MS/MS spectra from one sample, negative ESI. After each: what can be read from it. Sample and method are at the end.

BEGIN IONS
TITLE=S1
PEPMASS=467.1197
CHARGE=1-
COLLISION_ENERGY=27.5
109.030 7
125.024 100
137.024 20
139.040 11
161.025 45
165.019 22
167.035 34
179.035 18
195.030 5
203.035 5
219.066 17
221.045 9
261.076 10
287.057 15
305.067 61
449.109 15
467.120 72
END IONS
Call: Peaks explained: 305.067 C15H13O7-, 161.025 C9H5O3-, 125.024 C6H5O3-. C21H23O12-; most likely C21H24O12 as [M-H]-. No structure assigned. Likely class: Flavonoids.

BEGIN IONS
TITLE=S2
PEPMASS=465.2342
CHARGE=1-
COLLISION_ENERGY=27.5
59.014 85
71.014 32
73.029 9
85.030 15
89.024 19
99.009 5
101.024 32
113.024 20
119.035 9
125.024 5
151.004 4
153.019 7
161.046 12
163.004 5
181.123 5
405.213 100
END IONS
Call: Fragment formulas: 405.213 C19H33O9-, 71.014 C3H3O2-, 59.014 C2H3O2-. Level 3: related to the [M+HCOO]- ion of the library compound, CC(O)C=CC1(O)C(C)C(O)C(OC2OC(CO)C(O)C(O)C2O)CC1(C)C, with +CH2 (+14.0157 Da). Likely C20H36O9, observed as [M+HCOO]-. Most simply one more CH2 (methylated form or homolog), position undetermined. Treat the relationship as a lead only.

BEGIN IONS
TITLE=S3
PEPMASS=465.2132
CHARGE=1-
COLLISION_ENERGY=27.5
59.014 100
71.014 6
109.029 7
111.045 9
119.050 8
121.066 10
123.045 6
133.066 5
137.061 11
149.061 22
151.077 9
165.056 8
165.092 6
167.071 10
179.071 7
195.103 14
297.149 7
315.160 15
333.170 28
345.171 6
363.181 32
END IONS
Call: Main product ions: 363.181 C20H27O6-, 59.014 C2H3O2-. C24H33O9-; most likely C24H34O9 as [M-H]-. No structure assigned.

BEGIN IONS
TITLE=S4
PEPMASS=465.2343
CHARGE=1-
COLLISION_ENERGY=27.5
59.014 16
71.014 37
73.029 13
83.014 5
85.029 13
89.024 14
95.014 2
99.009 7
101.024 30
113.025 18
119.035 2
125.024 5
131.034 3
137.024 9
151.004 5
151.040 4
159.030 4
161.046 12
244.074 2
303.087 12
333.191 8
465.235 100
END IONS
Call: Assigned ions: 101.024 C4H5O3-, 71.014 C3H3O2-. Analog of 1-Octen-3-yl primeveroside (C=CC(CCCCC)OC1OC(COC2OCC(O)C(O)C2O)C(O)C(O)C1O); mass difference +44.0262, +C2H4O. So [M-H]- of C21H38O11. Treat the relationship as a lead only. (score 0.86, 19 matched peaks).

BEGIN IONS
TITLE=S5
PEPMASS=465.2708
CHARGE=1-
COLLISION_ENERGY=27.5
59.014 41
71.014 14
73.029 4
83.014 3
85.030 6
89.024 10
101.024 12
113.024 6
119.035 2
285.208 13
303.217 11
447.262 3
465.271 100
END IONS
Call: Assigned ions: 303.217 C16H31O5-, 113.024 C5H5O3-, 101.024 C4H5O3-, 89.024 C3H5O3-, 71.014 C3H3O2-, 59.014 C2H3O2-. Level 3: related to the [M-H]- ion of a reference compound, CCCCCCCCCCCCOC1OC(CO)C(OC2OC(CO)C(O)C(O)C2O)C(O)C1O, with -C2H4O (-44.0262 Da). Ion C22H41O10-, neutral C22H42O10. The link is tentative.

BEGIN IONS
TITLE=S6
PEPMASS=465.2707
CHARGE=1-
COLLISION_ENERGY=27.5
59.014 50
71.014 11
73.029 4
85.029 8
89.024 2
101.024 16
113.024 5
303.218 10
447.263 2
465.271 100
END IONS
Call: Peaks explained: 101.024 C4H5O3-, 59.014 C2H3O2-. C22H41O10-; most likely C22H42O10 as [M-H]-. No structure assigned.

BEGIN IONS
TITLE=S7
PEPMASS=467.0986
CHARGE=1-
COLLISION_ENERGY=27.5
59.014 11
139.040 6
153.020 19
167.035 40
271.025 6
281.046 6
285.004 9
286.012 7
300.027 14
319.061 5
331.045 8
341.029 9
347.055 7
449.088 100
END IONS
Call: Peaks explained: 449.088 C24H17O9-, 167.035 C8H7O4-, 153.020 C7H5O4-, 59.014 C2H3O2-. C24H19O10-; most likely C24H20O10 as [M-H]-. No structure assigned.

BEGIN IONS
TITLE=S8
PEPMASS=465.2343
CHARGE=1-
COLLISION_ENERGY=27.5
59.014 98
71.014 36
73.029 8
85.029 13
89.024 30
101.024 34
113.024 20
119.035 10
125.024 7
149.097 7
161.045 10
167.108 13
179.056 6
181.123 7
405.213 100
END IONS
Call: Peaks explained: 405.213 C19H33O9-, 101.024 C4H5O3-, 71.014 C3H3O2-, 59.014 C2H3O2-. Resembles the [M+HCOO]- spectrum of a known compound (CC(O)C=CC1(O)C(C)C(OC2OC(CO)C(O)C(O)C2O)C(O)CC1(C)C, m/z 451.2185); the precursor differs by +CH2. Ion C21H37O11-, neutral C20H36O9. Suggests one more CH2 (methylated form or homolog). The formula is firmer than the structure. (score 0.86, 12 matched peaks).

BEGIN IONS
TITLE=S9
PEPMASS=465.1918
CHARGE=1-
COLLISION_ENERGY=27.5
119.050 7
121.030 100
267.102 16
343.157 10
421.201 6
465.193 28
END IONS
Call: Peaks explained: 421.201 C26H29O5-, 267.102 C17H15O3-, 121.030 C7H5O2-, 119.050 C8H7O-. C27H29O7-; most likely C27H30O7 as [M-H]-. No structure assigned.
Ranked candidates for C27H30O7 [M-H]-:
  C=C1C(=O)C23C(OC(=O)c4ccccc4)C1CCC2C12COC3(O)C(O)C1C(C)(C)CCC2=O (42%)
  C=C1C(=O)C23C(=O)OC4CCC(C)(C)C5C(O)OCC45C2CCC1C3OC(=O)c1ccccc1 (30%)
  none of these (28%)

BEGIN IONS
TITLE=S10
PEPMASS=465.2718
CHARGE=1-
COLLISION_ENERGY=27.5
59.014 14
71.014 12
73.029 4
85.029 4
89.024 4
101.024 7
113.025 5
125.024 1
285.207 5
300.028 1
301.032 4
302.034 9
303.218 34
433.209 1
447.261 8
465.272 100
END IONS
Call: Peaks explained: 303.218 C16H31O5-, 59.014 C2H3O2-. C22H41O10-; most likely C22H42O10 as [M-H]-. No structure assigned.

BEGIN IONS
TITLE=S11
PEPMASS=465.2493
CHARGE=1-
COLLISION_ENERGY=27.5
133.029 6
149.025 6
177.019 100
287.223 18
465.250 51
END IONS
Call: Peaks explained: 287.223 C16H31O4-, 177.019 C9H5O4-, 149.025 C8H5O3-, 133.029 C8H5O2-. C25H37O8-; most likely C25H38O8 as [M-H]-. No structure assigned.

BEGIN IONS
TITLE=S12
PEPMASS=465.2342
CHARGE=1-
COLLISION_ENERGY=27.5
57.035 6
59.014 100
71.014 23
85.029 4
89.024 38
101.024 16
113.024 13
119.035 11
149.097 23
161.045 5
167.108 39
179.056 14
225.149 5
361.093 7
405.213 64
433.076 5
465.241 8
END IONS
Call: Peaks explained: 405.213 C19H33O9-, 89.024 C3H5O3-, 59.014 C2H3O2-. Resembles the [M+HCOO]- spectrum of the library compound (CC(O)C=CC1(O)C(C)C(OC2OC(CO)C(O)C(O)C2O)C(O)CC1(C)C, m/z 451.2185); the precursor differs by +CH2. Ion C21H37O11-, neutral C20H36O9. Treat the relationship as a lead only. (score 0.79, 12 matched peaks).

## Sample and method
Organism listed for the study: Taxus wallichiana var. chinensis
Acquired on: Q Exactive
Project: Reference metabolome of Taxus wallichiana var. chinensis, several tissues, redundant spectra removed
